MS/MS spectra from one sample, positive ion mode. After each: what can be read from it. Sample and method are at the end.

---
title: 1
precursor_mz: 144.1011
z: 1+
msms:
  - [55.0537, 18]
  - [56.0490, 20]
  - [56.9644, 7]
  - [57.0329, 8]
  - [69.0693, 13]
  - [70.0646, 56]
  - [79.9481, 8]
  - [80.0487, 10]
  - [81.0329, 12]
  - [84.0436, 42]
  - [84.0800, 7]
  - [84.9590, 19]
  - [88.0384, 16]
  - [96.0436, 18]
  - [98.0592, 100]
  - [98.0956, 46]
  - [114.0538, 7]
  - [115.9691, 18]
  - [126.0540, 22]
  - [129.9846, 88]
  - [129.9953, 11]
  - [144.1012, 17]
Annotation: Composition C7H14NO2+; not identified further. Retention time: 18.4 min.
Peak assignments: 55.0537: C4H7+; 56.0490: C3H6N+; 57.0329: C3H5O+; 69.0693: C5H9+; 70.0646: C4H8N+; 80.0487: C5H6N+; 81.0329: C5H5O+; 84.0436: C4H6NO+; 84.0800: C5H10N+; 88.0384: C3H6NO2+; 96.0436: C5H6NO+; 98.0592: C5H8NO+; 98.0956: C6H12N+; 114.0538: C5H8NO2+; 144.1012: precursor

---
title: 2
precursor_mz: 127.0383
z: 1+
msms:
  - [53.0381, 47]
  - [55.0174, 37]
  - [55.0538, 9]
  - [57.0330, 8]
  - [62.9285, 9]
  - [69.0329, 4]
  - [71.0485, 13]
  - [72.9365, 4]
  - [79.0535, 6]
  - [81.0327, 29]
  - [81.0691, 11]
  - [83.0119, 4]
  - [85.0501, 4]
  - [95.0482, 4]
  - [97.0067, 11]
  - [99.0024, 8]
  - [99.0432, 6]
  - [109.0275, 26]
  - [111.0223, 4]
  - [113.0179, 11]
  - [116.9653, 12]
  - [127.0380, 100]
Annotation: Composition C6H7O3+; not identified further. Retention time: 18.5 min.
Peak assignments: 53.0381: C4H5+; 55.0174: C3H3O+; 55.0538: C4H7+; 57.0330: C3H5O+; 69.0329: C4H5O+; 71.0485: C4H7O+; 81.0327: C5H5O+; 83.0119: C4H3O2+; 99.0432: C5H7O2+; 109.0275: C6H5O2+; 127.0380: precursor

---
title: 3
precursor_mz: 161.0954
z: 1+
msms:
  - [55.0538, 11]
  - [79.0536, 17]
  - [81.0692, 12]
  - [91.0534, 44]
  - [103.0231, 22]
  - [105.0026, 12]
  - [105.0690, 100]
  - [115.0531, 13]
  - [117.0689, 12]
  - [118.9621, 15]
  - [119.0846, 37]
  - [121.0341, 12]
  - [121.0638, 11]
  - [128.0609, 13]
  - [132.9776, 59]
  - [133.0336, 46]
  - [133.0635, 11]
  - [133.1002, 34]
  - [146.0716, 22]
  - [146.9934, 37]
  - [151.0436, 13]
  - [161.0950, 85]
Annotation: Composition C11H13O+; not identified further. Retention time: 18.4 min.
Peak assignments: 55.0538: C4H7+; 79.0536: C6H7+; 81.0692: C6H9+; 91.0534: C7H7+; 105.0690: C8H9+; 115.0531: C9H7+; 117.0689: C9H9+; 119.0846: C9H11+; 121.0638: C8H9O+; 128.0609: C10H8+•; 133.0635: C9H9O+; 133.1002: C10H13+; 146.0716: C10H10O+•; 161.0950: precursor

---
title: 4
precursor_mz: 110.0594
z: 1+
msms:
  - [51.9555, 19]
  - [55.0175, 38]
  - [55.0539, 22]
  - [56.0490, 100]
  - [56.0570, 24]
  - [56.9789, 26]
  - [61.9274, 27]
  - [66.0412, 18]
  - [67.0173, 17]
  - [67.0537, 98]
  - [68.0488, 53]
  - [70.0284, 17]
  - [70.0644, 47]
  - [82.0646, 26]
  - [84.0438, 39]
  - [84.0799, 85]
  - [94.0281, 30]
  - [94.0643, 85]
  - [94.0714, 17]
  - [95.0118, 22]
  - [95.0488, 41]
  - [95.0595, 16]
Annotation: Composition C6H8NO+; not identified further. Retention time: 18.3 min.
Ranked candidates for C6H9NO2 [M+H-H2O]+: N-Ethylsuccinimide, CCN1C(=O)CCC1=O 0.11; something else 0.89
Peak assignments: 55.0175: C3H3O+; 55.0539: C4H7+; 56.0490: C3H6N+; 67.0173: C4H3O+; 67.0537: C5H7+; 68.0488: C4H6N+; 70.0284: C3H4NO+; 82.0646: C5H8N+; 84.0438: C4H6NO+; 94.0281: C5H4NO+

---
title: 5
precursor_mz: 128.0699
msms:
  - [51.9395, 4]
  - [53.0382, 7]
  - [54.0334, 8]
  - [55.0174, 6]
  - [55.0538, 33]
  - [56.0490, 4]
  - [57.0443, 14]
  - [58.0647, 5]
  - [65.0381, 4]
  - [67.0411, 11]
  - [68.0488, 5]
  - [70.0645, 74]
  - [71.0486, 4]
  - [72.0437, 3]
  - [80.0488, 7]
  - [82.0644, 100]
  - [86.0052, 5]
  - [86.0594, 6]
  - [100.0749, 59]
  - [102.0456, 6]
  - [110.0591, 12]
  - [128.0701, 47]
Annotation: Unassigned. Retention time: 18.5 min.

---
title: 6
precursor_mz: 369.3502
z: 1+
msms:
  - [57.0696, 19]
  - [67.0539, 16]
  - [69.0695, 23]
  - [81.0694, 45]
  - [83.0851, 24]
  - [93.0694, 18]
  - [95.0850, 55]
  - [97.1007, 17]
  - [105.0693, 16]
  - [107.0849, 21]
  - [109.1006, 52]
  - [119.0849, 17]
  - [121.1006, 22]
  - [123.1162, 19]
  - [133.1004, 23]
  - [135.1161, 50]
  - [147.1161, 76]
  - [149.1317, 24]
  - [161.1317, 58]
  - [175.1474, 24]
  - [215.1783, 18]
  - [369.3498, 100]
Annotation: Composition C27H45+; not identified further. Retention time: 18.3 min.
Peak assignments: 57.0696: C4H9+; 67.0539: C5H7+; 69.0695: C5H9+; 81.0694: C6H9+; 83.0851: C6H11+; 93.0694: C7H9+; 95.0850: C7H11+; 97.1007: C7H13+; 105.0693: C8H9+; 107.0849: C8H11+; 109.1006: C8H13+; 119.0849: C9H11+; 121.1006: C9H13+; 123.1162: C9H15+; 133.1004: C10H13+; 135.1161: C10H15+; 147.1161: C11H15+; 149.1317: C11H17+; 161.1317: C12H17+; 175.1474: C13H19+; 215.1783: C16H23+; 369.3498: precursor

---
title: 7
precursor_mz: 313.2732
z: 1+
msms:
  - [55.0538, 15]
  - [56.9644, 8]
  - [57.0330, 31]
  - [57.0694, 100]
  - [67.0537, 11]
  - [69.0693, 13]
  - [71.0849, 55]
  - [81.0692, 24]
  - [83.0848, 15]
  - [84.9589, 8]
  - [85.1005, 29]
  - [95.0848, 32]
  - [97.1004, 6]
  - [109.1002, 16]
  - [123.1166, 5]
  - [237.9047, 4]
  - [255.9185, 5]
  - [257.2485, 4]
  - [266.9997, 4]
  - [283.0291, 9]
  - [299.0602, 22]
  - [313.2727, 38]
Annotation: Lipid MG 16:0 (C19H38O4, [M+H-H2O]+); chains and positions are not fixed. Retention time: 18.4 min.
Peak assignments: 55.0538: C4H7+; 57.0330: C3H5O+; 57.0694: C4H9+; 67.0537: C5H7+; 69.0693: C5H9+; 71.0849: C5H11+; 81.0692: C6H9+; 83.0848: C6H11+; 85.1005: C6H13+; 95.0848: C7H11+; 97.1004: C7H13+; 109.1002: C8H13+; 123.1166: C9H15+; 313.2727: precursor

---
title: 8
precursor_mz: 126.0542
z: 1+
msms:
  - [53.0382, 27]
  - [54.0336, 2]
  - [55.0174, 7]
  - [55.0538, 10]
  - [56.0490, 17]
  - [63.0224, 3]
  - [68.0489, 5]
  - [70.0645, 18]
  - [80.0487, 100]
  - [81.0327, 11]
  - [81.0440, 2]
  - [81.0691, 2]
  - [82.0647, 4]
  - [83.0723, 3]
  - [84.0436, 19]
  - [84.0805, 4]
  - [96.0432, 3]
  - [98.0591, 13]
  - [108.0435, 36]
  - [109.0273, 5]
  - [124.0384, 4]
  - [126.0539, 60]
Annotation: Composition C6H8NO2+; not identified further. Retention time: 18.3 min.
Peak assignments: 53.0382: C4H5+; 55.0174: C3H3O+; 55.0538: C4H7+; 56.0490: C3H6N+; 68.0489: C4H6N+; 70.0645: C4H8N+; 80.0487: C5H6N+; 81.0327: C5H5O+; 84.0436: C4H6NO+; 98.0591: C5H8NO+; 108.0435: C6H6NO+; 109.0273: C6H5O2+; 126.0539: precursor

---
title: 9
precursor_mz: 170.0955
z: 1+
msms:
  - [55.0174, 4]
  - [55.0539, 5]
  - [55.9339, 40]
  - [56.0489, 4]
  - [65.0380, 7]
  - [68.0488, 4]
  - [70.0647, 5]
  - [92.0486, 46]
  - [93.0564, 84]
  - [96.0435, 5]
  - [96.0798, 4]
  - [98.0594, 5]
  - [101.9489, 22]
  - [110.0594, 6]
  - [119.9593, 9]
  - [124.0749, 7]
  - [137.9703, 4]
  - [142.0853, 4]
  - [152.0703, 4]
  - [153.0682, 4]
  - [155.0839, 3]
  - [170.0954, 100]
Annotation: Composition C12H12N+; not identified further. Retention time: 18.3 min.
Peak assignments: 55.0539: C4H7+; 56.0489: C3H6N+; 65.0380: C5H5+; 68.0488: C4H6N+; 70.0647: C4H8N+; 92.0486: C6H6N+; 93.0564: C6H7N+•; 153.0682: C12H9+; 170.0954: precursor

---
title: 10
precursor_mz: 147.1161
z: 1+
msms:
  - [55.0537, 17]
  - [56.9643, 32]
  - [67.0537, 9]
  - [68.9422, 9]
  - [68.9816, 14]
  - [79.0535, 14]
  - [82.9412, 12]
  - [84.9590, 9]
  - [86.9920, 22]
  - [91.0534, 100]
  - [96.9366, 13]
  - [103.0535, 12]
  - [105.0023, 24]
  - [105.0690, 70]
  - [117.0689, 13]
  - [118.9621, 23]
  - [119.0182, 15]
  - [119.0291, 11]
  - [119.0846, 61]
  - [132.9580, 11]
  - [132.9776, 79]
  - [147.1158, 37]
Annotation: Composition C11H15+; not identified further. Possibly formed in the source. Retention time: 18.5 min.
Peak assignments: 55.0537: C4H7+; 67.0537: C5H7+; 79.0535: C6H7+; 91.0534: C7H7+; 103.0535: C8H7+; 105.0690: C8H9+; 117.0689: C9H9+; 119.0846: C9H11+; 147.1158: precursor

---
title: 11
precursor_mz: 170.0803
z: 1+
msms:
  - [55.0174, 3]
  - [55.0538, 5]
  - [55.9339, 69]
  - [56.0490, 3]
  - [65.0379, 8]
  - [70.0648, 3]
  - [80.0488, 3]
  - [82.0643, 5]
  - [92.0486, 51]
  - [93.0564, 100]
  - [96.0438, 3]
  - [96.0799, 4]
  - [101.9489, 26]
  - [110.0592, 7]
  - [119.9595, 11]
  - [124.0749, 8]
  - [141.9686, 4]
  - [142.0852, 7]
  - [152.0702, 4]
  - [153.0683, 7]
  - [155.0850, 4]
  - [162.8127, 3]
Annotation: Composition C8H12NO3+; not identified further. Retention time: 18.4 min.
Ranked candidates for C8H11NO3 [M+H]+: pyridoxine, Cc1ncc(CO)c(CO)c1O 0.09; 2-hydroxy-1-[1-(2-hydroxyethyl)pyrrol-2-yl]ethanone, O=C(CO)c1cccn1CCO 0.06; 7-(hydroxymethyl)-2,3-dihydro-1H-pyrrolizine-1,2-diol, OCc1ccn2c1C(O)C(O)C2 0.04; something else 0.81
Peak assignments: 55.0538: C4H7+; 65.0379: C5H5+; 82.0643: C5H8N+; 92.0486: C6H6N+; 93.0564: C6H7N+•; 110.0592: C6H8NO+; 124.0749: C7H10NO+; 142.0852: C7H12NO2+; 152.0702: C8H10NO2+

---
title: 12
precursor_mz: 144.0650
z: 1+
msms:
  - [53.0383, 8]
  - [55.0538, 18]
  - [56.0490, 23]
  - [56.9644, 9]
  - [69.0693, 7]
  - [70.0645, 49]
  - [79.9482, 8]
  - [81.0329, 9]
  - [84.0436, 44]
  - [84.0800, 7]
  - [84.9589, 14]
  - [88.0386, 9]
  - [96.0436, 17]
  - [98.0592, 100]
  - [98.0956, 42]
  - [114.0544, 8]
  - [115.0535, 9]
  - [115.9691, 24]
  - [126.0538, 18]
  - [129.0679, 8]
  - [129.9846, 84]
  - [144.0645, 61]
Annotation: Composition C6H10NO3+; not identified further. Retention time: 18.4 min.
Ranked candidates: Aminoadipate, NC(CCCC(=O)O)C(=O)O as [M+H-H2O]+ 0.11; O=C1CCCC(C(=O)O)N1 as [M+H]+ 0.06; something else 0.83
Peak assignments: 53.0383: C4H5+; 55.0538: C4H7+; 56.0490: C3H6N+; 69.0693: C5H9+; 70.0645: C4H8N+; 81.0329: C5H5O+; 84.0436: C4H6NO+; 88.0386: C3H6NO2+; 96.0436: C5H6NO+; 98.0592: C5H8NO+; 114.0544: C5H8NO2+; 126.0538: C6H8NO2+; 144.0645: precursor

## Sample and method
Mass spectrometer: Orbitrap Fusion Lumos
Sample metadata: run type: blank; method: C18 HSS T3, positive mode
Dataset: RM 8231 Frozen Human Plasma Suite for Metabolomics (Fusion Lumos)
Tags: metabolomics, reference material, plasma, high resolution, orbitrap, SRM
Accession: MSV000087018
